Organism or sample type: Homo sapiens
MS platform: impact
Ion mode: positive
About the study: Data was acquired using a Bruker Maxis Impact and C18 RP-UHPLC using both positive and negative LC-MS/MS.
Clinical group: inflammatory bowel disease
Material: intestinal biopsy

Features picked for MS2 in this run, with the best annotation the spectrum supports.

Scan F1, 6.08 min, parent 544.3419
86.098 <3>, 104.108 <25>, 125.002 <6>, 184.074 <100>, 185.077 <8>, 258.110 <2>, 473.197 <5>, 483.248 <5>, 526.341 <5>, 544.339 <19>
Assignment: LPC 20:4, C28H50NO7P, [M+H]+; lysophosphatidylcholine by its class-specific fragments.

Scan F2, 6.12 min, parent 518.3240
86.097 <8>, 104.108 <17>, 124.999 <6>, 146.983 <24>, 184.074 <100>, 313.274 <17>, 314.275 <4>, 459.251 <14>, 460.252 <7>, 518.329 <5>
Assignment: Ion formula C24H50NNaO7P+; adduct and structure open. Likely class: Glycerophospholipids.

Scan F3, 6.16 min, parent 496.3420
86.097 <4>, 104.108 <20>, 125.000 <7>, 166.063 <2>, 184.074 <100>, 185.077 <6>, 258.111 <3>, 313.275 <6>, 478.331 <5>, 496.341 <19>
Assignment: Fragments: 184.074 C5H15NO4P+, 104.108 C5H14NO+. lysophosphatidylcholine; LPC 16:0; C24H50NO7P; [M+H]+.

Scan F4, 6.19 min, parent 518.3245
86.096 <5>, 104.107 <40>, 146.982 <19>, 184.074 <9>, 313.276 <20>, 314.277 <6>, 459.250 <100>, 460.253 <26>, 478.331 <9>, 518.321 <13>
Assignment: [M+Na]+ of C24H50NO7P. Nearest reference: LPC 16:0; the fit is partial. Branching and the place of the chain on the backbone are not determined. (lysophosphatidylcholine)

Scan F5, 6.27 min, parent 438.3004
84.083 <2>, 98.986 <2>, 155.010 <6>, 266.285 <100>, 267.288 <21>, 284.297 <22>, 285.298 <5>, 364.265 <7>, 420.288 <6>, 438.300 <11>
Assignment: LPE O-16:1, C21H44NO6P, [M+H]+ (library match). Belongs to ether lysophosphatidylethanolamine.

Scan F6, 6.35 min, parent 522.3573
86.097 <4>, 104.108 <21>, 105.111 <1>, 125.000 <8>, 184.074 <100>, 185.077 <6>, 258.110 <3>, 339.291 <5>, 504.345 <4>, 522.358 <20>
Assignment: Peaks explained: 339.291 C21H39O3+, 184.074 C5H15NO4P+, 125.000 C2H6O4P+, 104.108 C5H14NO+. Level 3: LPC 18:1 | C26H52NO7P | [M+H]+.

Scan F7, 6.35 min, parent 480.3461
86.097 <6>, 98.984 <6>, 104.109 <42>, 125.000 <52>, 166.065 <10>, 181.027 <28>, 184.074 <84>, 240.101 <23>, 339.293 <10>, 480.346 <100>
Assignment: Peaks explained: 184.074 C5H15NO4P+, 125.000 C2H6O4P+. Likely formula C24H50NO6P ([M+H]+, ion C24H51NO6P+). Likely class: Glycerophospholipids.

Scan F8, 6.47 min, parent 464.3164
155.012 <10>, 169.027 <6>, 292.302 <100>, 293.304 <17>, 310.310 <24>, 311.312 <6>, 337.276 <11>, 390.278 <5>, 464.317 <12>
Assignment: Likely formula C23H46NO6P ([M+H]+, ion C23H47NO6P+). Likely class: Glycerophospholipids.
Structure candidates for C23H46NO6P [M+H]+, most likely first: CCCCCC=CCC=CCCCCCCCCNCCOP(=O)(O)OCC(O)CO (in silico), p=0.14; other, p=0.86

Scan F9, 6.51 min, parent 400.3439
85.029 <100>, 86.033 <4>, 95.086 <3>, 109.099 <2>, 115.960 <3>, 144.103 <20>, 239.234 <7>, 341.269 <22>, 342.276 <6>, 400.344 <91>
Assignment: Fragments: 341.269 C20H37O4+, 144.103 C7H14NO2+, 85.029 C4H5O2+. [M+H]+ of CAR 16:0, C23H45NO4 (rule-based lipid annotation).

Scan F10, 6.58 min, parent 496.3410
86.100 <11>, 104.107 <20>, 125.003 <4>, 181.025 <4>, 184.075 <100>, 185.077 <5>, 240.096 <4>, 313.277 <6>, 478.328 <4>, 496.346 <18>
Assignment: Fragments: 184.075 C5H15NO4P+, 104.107 C5H14NO+. Lipid: LPC 16:0 (C24H50NO7P, [M+H]+). Branching and the place of the chain on the backbone are not determined.

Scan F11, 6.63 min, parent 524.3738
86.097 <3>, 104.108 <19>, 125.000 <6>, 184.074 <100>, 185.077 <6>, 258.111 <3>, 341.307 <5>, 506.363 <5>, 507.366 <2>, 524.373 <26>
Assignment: Lipid: LPC 18:0 (C26H54NO7P, [M+H]+).

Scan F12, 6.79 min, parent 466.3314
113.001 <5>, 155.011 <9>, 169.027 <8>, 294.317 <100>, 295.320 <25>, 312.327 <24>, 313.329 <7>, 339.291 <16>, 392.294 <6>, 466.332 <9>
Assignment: Likely formula C23H48NO6P ([M+H]+, ion C23H49NO6P+). Likely class: Glycerophospholipids.
Structure candidates for C23H48NO6P [M+H]+, most likely first: CCCCCCCCC=CCCCCCCCCNCCOP(=O)(O)OCC(O)CO (in silico), p=0.09; other, p=0.91

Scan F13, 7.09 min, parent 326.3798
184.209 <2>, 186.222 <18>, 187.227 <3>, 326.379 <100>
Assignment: Didecyl-dimethylammonium, CCCCCCCCCC[N+](C)(C)CCCCCCCCCC or a close isomer (C22H48N, [M]+). Likely class: Organonitrogen compounds.
Structure candidates for C22H48N [M]+, most likely first: Didecyl-dimethylammonium, CCCCCCCCCC[N+](C)(C)CCCCCCCCCC, p=0.96; other, p=0.04

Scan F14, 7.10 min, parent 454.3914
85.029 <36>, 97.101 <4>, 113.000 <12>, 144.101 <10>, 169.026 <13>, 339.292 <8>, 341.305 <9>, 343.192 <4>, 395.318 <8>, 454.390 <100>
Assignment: Assigned ions: 395.318 C24H43O4+, 341.305 C21H41O3+, 339.292 C21H39O3+, 97.101 C7H13+, 85.029 C4H5O2+. Fragments are those of a acylcarnitine. Mass fits CAR 20:1, C27H51NO4, as [M+H]+. Double-bond position and branching are not determined.

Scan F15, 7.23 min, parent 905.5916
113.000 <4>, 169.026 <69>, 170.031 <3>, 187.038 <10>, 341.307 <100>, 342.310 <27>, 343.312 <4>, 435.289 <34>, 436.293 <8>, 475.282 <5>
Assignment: Fragments: 341.307 C21H41O3+, 169.026 C4H10O5P+. Ion formula C44H91O14P2+; adduct and structure open.

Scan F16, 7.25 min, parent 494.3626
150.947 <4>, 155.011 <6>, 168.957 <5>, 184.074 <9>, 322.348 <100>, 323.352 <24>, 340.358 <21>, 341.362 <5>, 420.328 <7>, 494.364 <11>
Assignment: [M+H]+ of LPE O-20:1, C25H52NO6P.

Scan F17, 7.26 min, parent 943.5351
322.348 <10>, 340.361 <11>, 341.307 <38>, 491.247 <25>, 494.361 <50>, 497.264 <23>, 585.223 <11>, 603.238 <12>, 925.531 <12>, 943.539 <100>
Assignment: Unknown.

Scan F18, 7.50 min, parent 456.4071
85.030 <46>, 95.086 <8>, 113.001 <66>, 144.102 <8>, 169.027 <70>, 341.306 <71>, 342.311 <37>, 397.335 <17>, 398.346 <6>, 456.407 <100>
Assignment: acylcarnitine; CAR 20:0; C27H53NO4; [M+H]+.

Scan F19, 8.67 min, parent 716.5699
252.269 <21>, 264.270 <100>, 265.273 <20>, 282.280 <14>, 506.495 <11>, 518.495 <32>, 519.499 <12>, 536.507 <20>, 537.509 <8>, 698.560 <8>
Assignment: Likely formula C40H77NO9 ([M+H]+, ion C40H78NO9+). Likely class: Sphingolipids.

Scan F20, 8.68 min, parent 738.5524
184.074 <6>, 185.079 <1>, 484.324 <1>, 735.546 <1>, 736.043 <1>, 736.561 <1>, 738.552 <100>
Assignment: No annotation.
